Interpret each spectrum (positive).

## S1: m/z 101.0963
Minor [5 to 25%]: 83.0242 57.0703 [C4H9+ (loss of C2H4O)] | Major [25 to 60%]: 59.0495 [C3H7O+ (loss of C3H6)] | Dominant [over 60%]: 83.0861 [C6H11+ (loss of H2O)] 55.0546 [C4H7+ (loss of C2H6O)]
Which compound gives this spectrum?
Ion C6H13O+, likely [M+H]+ of C6H12O; structure open. (p = 0.73). RT 697 s. Energy setting: 30.

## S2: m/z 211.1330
Minor [5 to 25%]: 175.1491 175.1126 [C12H15O+ (loss of 2 H2O)] 169.1017 157.1010 [C12H13+ (loss of 3 H2O)] 127.0756 [C7H11O2+ (loss of C5H8O)] 83.0497 [C5H7O+] 55.0547 [C4H7+] | Major [25 to 60%]: 147.1170 [C11H15+ (loss of CH2O2 + H2O)] 123.0807 [C8H11O+ (loss of C4H8O2)] 95.0859 [C7H11+] 83.0863 [C6H11+] | Dominant [over 60%]: 211.1328 [precursor] 193.1227 [C12H17O2+ (loss of H2O)] 81.0340 [C5H5O+]
Identity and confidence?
Ion formula C12H19O3+; adduct and structure open. May be an in-source fragment. (p = 0.99). RT 698 s. Energy setting: 30.

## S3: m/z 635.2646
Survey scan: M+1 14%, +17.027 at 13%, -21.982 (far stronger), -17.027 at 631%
Trace [up to 5%]: 555.2573 325.1944 129.1021 [C6H13N2O+] | Minor [5 to 25%]: 537.2397 395.2552 120.0813 [C8H10N+] 86.0969 [C5H12N+] 72.0807 [C4H10N+] 70.0650 [C4H8N+] | Major [25 to 60%]: 538.2729 502.2490 [C24H40NO8S+] 484.2415 [C21H42NO7S2+] 148.0040 | Dominant [over 60%]: 520.2655
Which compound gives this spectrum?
Ion formula C26H48N2NaO10S2+; adduct and structure open. Another ion of the same compound would help confirm this. (p = 0.97). RT 703 s. Energy setting: 30.

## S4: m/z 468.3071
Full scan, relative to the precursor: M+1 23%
Trace [up to 5%]: 345.1805 209.8291 147.1357 135.1179 [C10H15+] 113.1232 95.0611 [C5H7N2+] 73.9879 [CNO3+] 52.0345 52.0322 | Minor [5 to 25%]: 422.3004 [C23H40N3O4+ (loss of CH2O2)] | Major [25 to 60%]: 156.0770 [C6H10N3O2+] 110.0713 [C5H8N3+] | Dominant [over 60%]: 468.3075 [precursor]
Which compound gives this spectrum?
Ion C24H42N3O6+, likely [M+H]+ of C24H41N3O6; structure open. (p = 0.93). RT 705 s. Energy setting: 30.

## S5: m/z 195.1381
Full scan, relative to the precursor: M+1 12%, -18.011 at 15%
Minor [5 to 25%]: 149.1326 [C11H17+ (loss of CH2O2)] 139.0752 [C8H11O2+ (loss of C4H8)] 109.9589 107.0858 [C8H11+ (loss of C4H8O2)] 107.0495 [C7H7O+ (loss of C5H12O)] 89.0602 83.0497 [C5H7O+] 57.0704 [C4H9+] | Major [25 to 60%]: 195.1396 [precursor] 177.1279 [C12H17O+ (loss of H2O)] 125.0602 [C7H9O2+ (loss of C5H10)] 93.0702 [C7H9+] | Dominant [over 60%]: 135.1170 [C10H15+ (loss of C2H4O2)] 79.0546 [C6H7+]
What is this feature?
Ion formula C12H19O2+; adduct and structure open. (p = 1.00). RT 708 s. Energy setting: 30.

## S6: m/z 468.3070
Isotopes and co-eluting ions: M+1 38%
Trace [up to 5%]: 410.3721 404.2906 [C23H38N3O3+ (loss of CH2O2 + H2O)] 344.1749 190.9630 95.0604 [C5H7N2+] 71.0856 [C5H11+] 52.0322 | Major [25 to 60%]: 156.0769 [C6H10N3O2+] 110.0712 [C5H8N3+] | Dominant [over 60%]: 468.3075 [precursor]
Annotation?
Ion C24H42N3O6+, likely [M+H]+ of C24H41N3O6; structure open. (p = 0.95). RT 709 s. Energy setting: 30.

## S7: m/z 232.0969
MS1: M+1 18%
Trace [up to 5%]: 232.0973 [precursor] 208.0930 204.1022 [C12H14NO2+ (loss of CO)] 184.0760 158.0971 149.0604 131.0496 130.0655 120.0814 116.0707 107.0493 103.0544 91.0541 | Dominant [over 60%]: 186.0915 [C12H12NO+ (loss of CH2O2)]
Which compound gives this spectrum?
Ion formula C13H14NO3+; adduct and structure open. Likely class: Carboxylic acids and derivatives. (p = 0.99). RT 710 s. Energy setting: 30.
Ranked candidates for C13H13NO3 [M+H]+: 2-(furan-2-ylamino)-3-phenylpropanoic acid, O=C(O)C(Cc1ccccc1)Nc1ccco1 (0.08); O=C(O)C(Cc1ccccc1)N1CC=CC1=O (in silico) (0.04); something else (0.88)

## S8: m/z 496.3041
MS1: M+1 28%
Trace [up to 5%]: 448.7765 352.0057 255.2090 113.0700 68.9062 | Minor [5 to 25%]: 478.2967 209.8624 126.0220 86.0970 [C5H12N+] 70.0652 [C4H8N+] | Major [25 to 60%]: 104.1070 [C5H14NO+] | Dominant [over 60%]: 184.0735 [C5H15NO4P+]
Identity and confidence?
[M+H]+ of PC 15:0, C23H46NO8P. (p = 0.91). RT 711 s. Energy setting: 30.

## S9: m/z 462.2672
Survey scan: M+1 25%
Minor [5 to 25%]: 319.2419 [C24H31+] 213.1638 [C16H21+] 209.1325 [C16H17+] 208.0639 [C7H14NO4S+] 199.1482 [C15H19+] 185.1325 [C14H17+] 175.1485 [C13H19+] 161.1325 [C12H17+] 159.1169 [C12H15+] 147.1169 [C11H15+] 145.1012 [C11H13+] | Major [25 to 60%]: 337.2525 [C24H33O+] 126.0219 [C2H8NO3S+] | Dominant [over 60%]: 462.2670 [precursor]
Identity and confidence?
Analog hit: taurohyocholic acid | CC(CCC(=O)NCCS(=O)(=O)O)C1CCC2C3C(O)C(O)C4CC(O)CCC4(C)C3CCC12C | [M+H-2H2O]+ | delta -18.0106 | -H2O. That gives C26H40NO4S+. The scaffold is a hypothesis. RT 713 s. Energy setting: 30.

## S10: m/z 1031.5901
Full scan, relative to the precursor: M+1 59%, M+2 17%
Trace [up to 5%]: 319.2426 208.0651 199.1474 161.1328 [C12H17+] 159.1173 147.1169 129.1028 | Minor [5 to 25%]: 516.2983 498.2872 355.2633 [C24H35O2+] 337.2511 126.0219 [C2H8NO3S+] | Major [25 to 60%]: 462.2673 [C26H40NO4S+] | Dominant [over 60%]: 480.2777 [C26H42NO5S+]
Which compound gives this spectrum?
Ion formula C52H91N2O14S2+; adduct and structure open. (p = 1.00). RT 716 s. Energy setting: 30.
Ranked candidates for C26H45NO7S [2M+H]+: taurohyocholic acid, CC(CCC(=O)NCCS(=O)(=O)O)C1CCC2C3C(O)C(O)C4CC(O)CCC4(C)C3CCC12C (0.30); something else (0.70)

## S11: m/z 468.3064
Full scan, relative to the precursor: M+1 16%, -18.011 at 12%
Trace [up to 5%]: 220.0262 115.9978 [C3H2NO4+] 112.0868 [C5H10N3+] 95.0609 [C5H7N2+] 86.0967 [C5H12N+] 83.0611 [C4H7N2+] 71.0856 [C5H11+] 52.0347 52.0323 | Minor [5 to 25%]: 422.3010 [C23H40N3O4+ (loss of CH2O2)] 208.2271 156.0767 [C6H10N3O2+] | Major [25 to 60%]: 110.0713 [C5H8N3+] | Dominant [over 60%]: 468.3073 [precursor]
Which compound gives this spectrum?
Ion C24H42N3O6+, likely [M+H]+ of C24H41N3O6; structure open. Likely class: Carboxylic acids and derivatives. (p = 0.91). RT 716 s. Energy setting: 30.

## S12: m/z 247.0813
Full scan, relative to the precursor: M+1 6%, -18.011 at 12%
Trace [up to 5%]: 229.1216 135.1356 75.0680 | Minor [5 to 25%]: 187.0602 [C8H11O5+ (loss of C2H4O2)] 169.0493 [C8H9O4+ (loss of C2H6O3)] 113.0595 [C6H9O2+] 103.0391 [C4H7O3+] 99.0442 [C5H7O2+] 97.0286 [C5H5O2+] 81.0340 [C5H5O+] 69.0338 [C4H5O+] | Major [25 to 60%]: 109.0283 [C6H5O2+] 85.0289 [C4H5O2+] | Dominant [over 60%]: 127.0391 [C6H7O3+]
What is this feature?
Ion formula C10H15O7+; adduct and structure open. (p = 1.00). RT 722 s. Energy setting: 30.
Ranked candidates: CC(=O)OC1C2COC(O2)C(OC(C)=O)C1O as [M+H]+ (0.09); cellulose acetate, CC(=O)OCC1OC(O)C(OC(C)=O)C(O)C1O as [M+H-H2O]+ (0.05); CC(=O)OC1C2OCC(O2)C(O)C1OC(C)=O as [M+H]+ (0.04); CC(=O)OCC1OC(O)(COC(C)=O)C(O)C1O as [M+H-H2O]+ (0.04); something else (0.78)

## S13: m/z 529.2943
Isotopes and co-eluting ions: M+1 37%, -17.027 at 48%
Minor [5 to 25%]: 512.2664 458.2388 227.1439 [C16H19O+] 150.9699 [C3H3O5S+] 126.0222 [C2H8NO3S+] 86.0970 [C5H12N+] 72.0810 [C4H10N+] 70.0653 [C4H8N+] 63.0721 | Major [25 to 60%]: 494.2588 [C26H40NO6S+ (loss of H2O + NH3)] 351.2319 333.2216 | Dominant [over 60%]: 476.2462 [C26H38NO5S+ (loss of 2 H2O + NH3)] 209.1324
Annotation?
Ion C26H45N2O7S+, likely [M+NH4]+ of C26H41NO7S; structure open. (p = 0.95). RT 722 s. Energy setting: 30.
Ranked candidates for C26H41NO7S [M+NH4]+: CC(CCC(=O)NCCS(=O)(=O)O)C1CCC2C3C(=O)CC4CC(=O)CCC4(C)C3CC(O)C12C (in silico) (0.13); something else (0.87)

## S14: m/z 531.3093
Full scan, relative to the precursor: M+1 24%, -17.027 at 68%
Trace [up to 5%]: 210.7907 128.0316 98.9591 52.0269 | Minor [5 to 25%]: 460.2500 [C23H40O7S+•] 353.2466 [C16H37N2O4S+] 335.2372 285.0751 86.0967 [C5H12N+] | Major [25 to 60%]: 514.2826 [C26H44NO7S+ (loss of NH3)] 478.2616 [C26H40NO5S+ (loss of 2 H2O + NH3)] | Dominant [over 60%]: 496.2716 [C26H42NO6S+ (loss of H2O + NH3)] 126.0221 [C2H8NO3S+]
Annotation?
Ion C26H47N2O7S+, likely [M+NH4]+ of C26H43NO7S; structure open. Likely class: Steroids and steroid derivatives. (p = 0.95). RT 727 s. Energy setting: 30.
Ranked candidates for C26H43NO7S [M+NH4]+: CC(CCC(=O)NCCS(=O)(=O)O)C1CCC2C3C(=O)C(O)C4CC(O)CCC4(C)C3CCC12C (in silico) (0.14); 7-oxo-taurodeoxycholate, CC(CCC(=O)NCCS(=O)(=O)O)C1CCC2C3C(=O)CC4CC(O)CCC4(C)C3CC(O)C12C (0.14); something else (0.72)

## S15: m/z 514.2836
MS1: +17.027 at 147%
Trace [up to 5%]: 325.2506 199.1483 159.1169 157.1019 108.0112 95.0856 86.0968 | Minor [5 to 25%]: 514.2847 [precursor] 496.2729 [C26H42NO6S+ (loss of H2O)] 460.2518 [C26H38NO4S+ (loss of 3 H2O)] 353.2477 [C24H33O2+] 335.2377 [C24H31O+] | Major [25 to 60%]: 478.2614 [C26H40NO5S+ (loss of 2 H2O)] | Dominant [over 60%]: 126.0219 [C2H8NO3S+]
What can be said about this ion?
Ion formula C26H44NO7S+; adduct and structure open. (p = 0.99). RT 728 s. Energy setting: 30.

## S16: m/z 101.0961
Minor [5 to 25%]: 101.0962 [precursor] 66.9459 57.0698 [C4H9+ (loss of C2H4O)] | Major [25 to 60%]: 59.0494 [C3H7O+ (loss of C3H6)] | Dominant [over 60%]: 83.0860 [C6H11+ (loss of H2O)] 55.0545 [C4H7+ (loss of C2H6O)]
Which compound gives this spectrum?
Ion C6H13O+, likely [M+H]+ of C6H12O; structure open. (p = 0.88). RT 728 s. Energy setting: 30.
Ranked candidates for C6H12O [M+H]+: Ethyl isopropyl ketone, CCC(=O)C(C)C (0.12); Methyl isobutyl ketone, CC(=O)CC(C)C (0.03); something else (0.85)

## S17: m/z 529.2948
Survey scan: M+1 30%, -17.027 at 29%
Trace [up to 5%]: 318.2505 300.2420 227.1417 | Minor [5 to 25%]: 476.2440 458.2365 [C26H36NO4S+ (loss of H9NO3)] 369.2419 351.2323 333.2210 243.1380 [C16H19O2+] 209.1339 208.2384 126.0218 [C2H8NO3S+] | Dominant [over 60%]: 512.2677 [C26H42NO7S+ (loss of NH3)] 494.2572 [C26H40NO6S+ (loss of H2O + NH3)]
Annotation?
Ion C26H45N2O7S+, likely [M+NH4]+ of C26H41NO7S; structure open. (p = 0.96). RT 733 s. Energy setting: 30.

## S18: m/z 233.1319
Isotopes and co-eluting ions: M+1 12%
Trace [up to 5%]: 215.1219 131.0639 114.0912 114.0370 [C5H8NS+] 102.0372 78.0374 | Minor [5 to 25%]: 132.0480 [C5H10NOS+] 86.0970 [C5H12N+] 85.0651 [C5H9O+] 72.0446 [C3H6NO+] | Major [25 to 60%]: 233.1320 [precursor] 149.0746 [C5H13N2OS+ (loss of C5H8O)] 57.0702 [C4H9+] | Dominant [over 60%]: 156.1021 [C8H14NO2+ (loss of C2H7NS)]
Which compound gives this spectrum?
Ion C10H21N2O2S+, likely [M+H]+ of C10H20N2O2S; structure open. Likely class: Carboxylic acids and derivatives. (p = 0.99). RT 735 s. Energy setting: 30.
Ranked candidates for C10H20N2O2S [M+H]+: CCC(C)C(=O)NCCC(=O)NCCS (in silico) (0.15); something else (0.85)

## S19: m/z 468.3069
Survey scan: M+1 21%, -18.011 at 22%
Trace [up to 5%]: 343.1671 209.2238 209.2021 [C13H25N2+] 112.0866 [C5H10N3+] 109.1004 [C8H13+] 95.0605 [C5H7N2+] 92.9202 67.0545 [C5H7+] 52.0320 | Minor [5 to 25%]: 422.2998 344.1694 156.0769 [C6H10N3O2+] | Major [25 to 60%]: 110.0712 [C5H8N3+] | Dominant [over 60%]: 468.3071 [precursor]
Which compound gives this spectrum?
Ion C24H42N3O6+, likely [M+H]+ of C24H41N3O6; structure open. (p = 0.90). RT 735 s. Energy setting: 30.

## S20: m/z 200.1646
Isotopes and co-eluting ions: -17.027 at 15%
Minor [5 to 25%]: 176.9593 128.9509 114.9717 71.0493 [C4H7O+] 69.0700 [C5H9+] | Major [25 to 60%]: 183.1377 [C11H19O2+ (loss of NH3)] 165.1273 [C11H17O+ (loss of H2O + NH3)] 148.9773 130.9664 85.0652 [C5H9O+] 67.0545 [C5H7+] | Dominant [over 60%]: 147.1166 [C11H15+ (loss of 2 H2O + NH3)] 95.0859 [C7H11+] 81.0704 [C6H9+]
Identity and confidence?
Ion formula C11H22NO2+; adduct and structure open. (p = 0.98). RT 736 s. Energy setting: 30.

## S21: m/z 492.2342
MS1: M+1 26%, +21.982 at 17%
Trace [up to 5%]: 474.5083 465.4630 202.1078 184.0961 124.9791 86.0969 | Minor [5 to 25%]: 377.1710 [C19H25N2O6+] 263.1385 [C14H19N2O3+] 70.0653 [C4H8N+] | Dominant [over 60%]: 120.0808 [C8H10N+] 116.0706 [C5H10NO2+]
Annotation?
Ion C24H34N3O8+, likely [M+H]+ of C24H33N3O8; structure open. (p = 0.99). RT 736 s. Energy setting: 30.

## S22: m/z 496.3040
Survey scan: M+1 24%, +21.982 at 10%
Trace [up to 5%]: 496.3013 [precursor] 419.0589 351.0622 236.0377 126.0221 125.0001 120.0810 60.0811 | Minor [5 to 25%]: 478.2950 104.1070 [C5H14NO+] 86.0969 [C5H12N+] | Dominant [over 60%]: 184.0734 [C5H15NO4P+]
Identity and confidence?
[M+H]+ of PC 15:0, C23H46NO8P. (p = 0.95). RT 737 s. Energy setting: 30.

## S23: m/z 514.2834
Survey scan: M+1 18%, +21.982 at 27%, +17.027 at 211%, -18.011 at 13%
Minor [5 to 25%]: 514.2864 [precursor] 496.2761 399.1524 317.2257 [C24H29+] 307.2427 [C23H31+] 253.1960 [C19H25+] 95.0857 [C7H11+] | Major [25 to 60%]: 460.2523 [C26H38NO4S+ (loss of 3 H2O)] 353.2476 [C24H33O2+] 335.2368 [C24H31O+] 325.2548 126.0218 [C2H8NO3S+] | Dominant [over 60%]: 496.2049 478.2619 [C26H40NO5S+ (loss of 2 H2O)]
Which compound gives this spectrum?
Ion C26H44NO7S+, likely [M+H]+ of C26H43NO7S; structure open. Likely class: Steroids and steroid derivatives. (p = 0.96). RT 739 s. Energy setting: 30.

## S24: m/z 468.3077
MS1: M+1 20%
Trace [up to 5%]: 399.4337 396.3391 214.9016 98.9844 86.0968 [C5H12N+] 84.0812 [C5H10N+] 81.0704 [C6H9+] 67.0543 [C5H7+] 52.0322 | Minor [5 to 25%]: 422.3022 [C23H40N3O4+ (loss of CH2O2)] | Major [25 to 60%]: 156.0769 [C6H10N3O2+] 110.0712 [C5H8N3+] | Dominant [over 60%]: 468.3070 [precursor]
Identity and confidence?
Ion C24H42N3O6+, likely [M+H]+ of C24H41N3O6; structure open. Likely class: Carboxylic acids and derivatives. (p = 0.94). RT 740 s. Energy setting: 30.

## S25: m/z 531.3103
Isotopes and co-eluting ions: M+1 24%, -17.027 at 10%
Trace [up to 5%]: 325.2535 307.2418 208.0640 175.1117 [C12H15O+] 159.1170 [C12H15+] 95.0858 [C7H11+] | Minor [5 to 25%]: 460.2516 [C26H38NO4S+ (loss of H9NO3)] 371.2582 [C24H35O3+] 353.2475 335.2370 317.2267 | Major [25 to 60%]: 478.2623 [C26H40NO5S+ (loss of 2 H2O + NH3)] 126.0220 [C2H8NO3S+] | Dominant [over 60%]: 496.2728 [C26H42NO6S+ (loss of H2O + NH3)]
Identity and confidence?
Level 3: related to the [M+NH4]+ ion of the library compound, CC(CCC(=O)O)C1CCC2C3C(O)CC4CC(NCCS(=O)(=O)O)CCC4(C)C3CCC12C, with +O -H2 (+13.9793 Da). That gives C26H43NO7S ([M+NH4]+). Suggests CH2 oxidized to a carbonyl. The link is tentative. RT 743 s. Energy setting: 30.

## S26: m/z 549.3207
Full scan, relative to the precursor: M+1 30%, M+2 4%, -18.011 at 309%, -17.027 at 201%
Minor [5 to 25%]: 532.2941 [C26H46NO8S+ (loss of NH3)] 514.2850 [C26H44NO7S+ (loss of H2O + NH3)] 317.2285 289.1401 [C12H21N2O6+] 208.0632 157.9468 126.0220 [C2H8NO3S+] 109.1025 86.0969 [C5H12N+] 84.0813 [C5H10N+] | Major [25 to 60%]: 496.2764 460.2527 [C26H38NO4S+ (loss of H11NO4)] 335.2361 [C16H35N2O3S+] | Dominant [over 60%]: 478.2622 [C26H40NO5S+ (loss of H9NO3)]
What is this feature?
Ion C26H49N2O8S+, likely [M+NH4]+ of C26H45NO8S; structure open. Likely class: Steroids and steroid derivatives. (p = 0.96). RT 743 s. Energy setting: 30.
Ranked candidates for C26H45NO8S [M+NH4]+: CC(CCC(=O)NCCS(=O)(=O)O)C1CCC2C3C(O)CC4C(O)C(O)CCC4(C)C3CC(O)C12C (0.06); CC(CCC(=O)NCCS(=O)(=O)O)C1CCC2(O)C3C(O)CC4CC(O)CC(O)C4(C)C3CCC12C (0.04); something else (0.90)

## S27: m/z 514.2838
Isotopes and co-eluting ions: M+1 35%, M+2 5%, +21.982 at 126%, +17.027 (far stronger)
Trace [up to 5%]: 514.2798 [precursor] 211.1485 [C16H19+] 95.0859 [C7H11+] | Minor [5 to 25%]: 371.2581 [C24H35O3+] 317.2275 [C24H29+] 307.2432 [C23H31+] 208.0642 [C7H14NO4S+] 159.1171 [C12H15+] | Major [25 to 60%]: 496.2735 [C26H42NO6S+ (loss of H2O)] 460.2519 [C26H38NO4S+ (loss of 3 H2O)] 353.2482 [C24H33O2+] 335.2368 [C24H31O+] | Dominant [over 60%]: 478.2628 [C26H40NO5S+ (loss of 2 H2O)] 126.0220 [C2H8NO3S+]
Best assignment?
Ion formula C26H44NO7S+; adduct and structure open. (p = 0.99). RT 744 s. Energy setting: 30.

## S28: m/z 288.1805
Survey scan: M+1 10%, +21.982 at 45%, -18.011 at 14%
Minor [5 to 25%]: 288.1825 [precursor] 252.1598 [C14H22NO3+ (loss of 2 H2O)] 228.1601 [C12H22NO3+ (loss of C2H4O2)] 195.1387 [C12H19O2+ (loss of C2H7NO3)] 158.0820 [C7H12NO3+] 153.1280 [C10H17O+] 149.1327 [C11H17+] 113.0961 [C7H13O+] 99.0811 [C6H11O+] 95.0858 [C7H11+] 93.0699 [C7H9+] 85.1016 [C6H13+] | Major [25 to 60%]: 76.0395 [C2H6NO2+] | Dominant [over 60%]: 270.1701 [C14H24NO4+ (loss of H2O)]
Annotation?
Ion C14H26NO5+, likely [M+H]+ of C14H25NO5; structure open. Likely class: Carboxylic acids and derivatives. (p = 0.86). RT 745 s. Energy setting: 30.

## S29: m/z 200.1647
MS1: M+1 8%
Minor [5 to 25%]: 200.1654 [precursor] 130.9668 123.1167 [C9H15+ (loss of C2H7NO2)] 121.1012 [C9H13+ (loss of C2H9NO2)] 105.0701 [C8H9+ (loss of C3H13NO2)] 69.0700 [C5H9+] | Major [25 to 60%]: 183.1382 [C11H19O2+ (loss of NH3)] 165.1275 [C11H17O+ (loss of H2O + NH3)] 147.1170 [C11H15+ (loss of 2 H2O + NH3)] 71.0493 [C4H7O+] 67.0544 [C5H7+] | Dominant [over 60%]: 95.0858 [C7H11+] 85.0653 [C5H9O+] 81.0705 [C6H9+]
What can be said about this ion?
Ion formula C11H22NO2+; adduct and structure open. (p = 0.96). RT 746 s. Energy setting: 30.

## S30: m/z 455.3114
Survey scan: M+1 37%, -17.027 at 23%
Trace [up to 5%]: 183.7850 125.0948 125.0840 86.0966 [C5H12N+] | Minor [5 to 25%]: 419.2922 [C24H39N2O4+ (loss of 2 H2O)] 392.2800 [C23H38NO4+ (loss of CH5NO2)] 290.2124 [C18H28NO2+] 142.0270 [C6H6O4+•] 130.0866 [C6H12NO2+] 84.0814 [C5H10N+] | Major [25 to 60%]: 455.3182 | Dominant [over 60%]: 437.3019 [C24H41N2O5+ (loss of H2O)]
Best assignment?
Ion C24H43N2O6+, likely [M+H]+ of C24H42N2O6; structure open. (p = 0.71). RT 746 s. Energy setting: 30.

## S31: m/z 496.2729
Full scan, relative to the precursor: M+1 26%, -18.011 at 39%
Minor [5 to 25%]: 371.2586 317.2267 [C24H29+] 253.1588 235.1486 227.1432 [C16H19O+] 104.1071 86.0969 [C5H12N+] | Major [25 to 60%]: 496.2728 [precursor] 460.2519 [C26H38NO4S+ (loss of 2 H2O)] 353.2477 [C24H33O2+] 335.2371 [C24H31O+] | Dominant [over 60%]: 478.2621 [C26H40NO5S+ (loss of H2O)] 184.0735 [C9H12O4+•] 126.0220 [C2H8NO3S+]
Identity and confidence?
Level 3: C26H41NO6S | [M+H]+ | C(CC(=O)NCCS(=O)(=O)O)C(C)C1CCC2C3C=CC4CC(=O)CCC4(C)C3CC(O)C12C or isomer. RT 749 s. Energy setting: 30.

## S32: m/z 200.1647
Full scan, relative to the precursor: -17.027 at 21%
Major [25 to 60%]: 200.1654 [precursor] 183.1380 [C11H19O2+ (loss of NH3)] 176.9591 165.1276 [C11H17O+ (loss of H2O + NH3)] 148.9772 114.9716 71.0492 [C4H7O+] 69.0700 [C5H9+] 67.0544 [C5H7+] | Dominant [over 60%]: 147.1171 [C11H15+ (loss of 2 H2O + NH3)] 130.9665 95.0857 [C7H11+] 85.0653 [C5H9O+] 81.0704 [C6H9+]
What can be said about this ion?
Ion formula C11H22NO2+; adduct and structure open. (p = 0.98). RT 750 s. Energy setting: 30.

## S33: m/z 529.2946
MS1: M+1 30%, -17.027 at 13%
Trace [up to 5%]: 476.2458 [C26H38NO5S+ (loss of 2 H2O + NH3)] 448.2510 369.2425 351.2317 333.2209 323.2371 208.8451 95.0860 86.0969 56.9165 | Minor [5 to 25%]: 494.2576 [C26H40NO6S+ (loss of H2O + NH3)] 466.2617 [C25H40NO5S+ (loss of CH5NO2)] | Dominant [over 60%]: 512.2682 [C26H42NO7S+ (loss of NH3)] 126.0220 [C2H8NO3S+]
Best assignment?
Ion C26H45N2O7S+, likely [M+NH4]+ of C26H41NO7S; structure open. (p = 0.97). RT 752 s. Energy setting: 30.

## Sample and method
Mass spectrometer: Thermo Q Exactive Orbitrap
Run type: pooled QC
Sample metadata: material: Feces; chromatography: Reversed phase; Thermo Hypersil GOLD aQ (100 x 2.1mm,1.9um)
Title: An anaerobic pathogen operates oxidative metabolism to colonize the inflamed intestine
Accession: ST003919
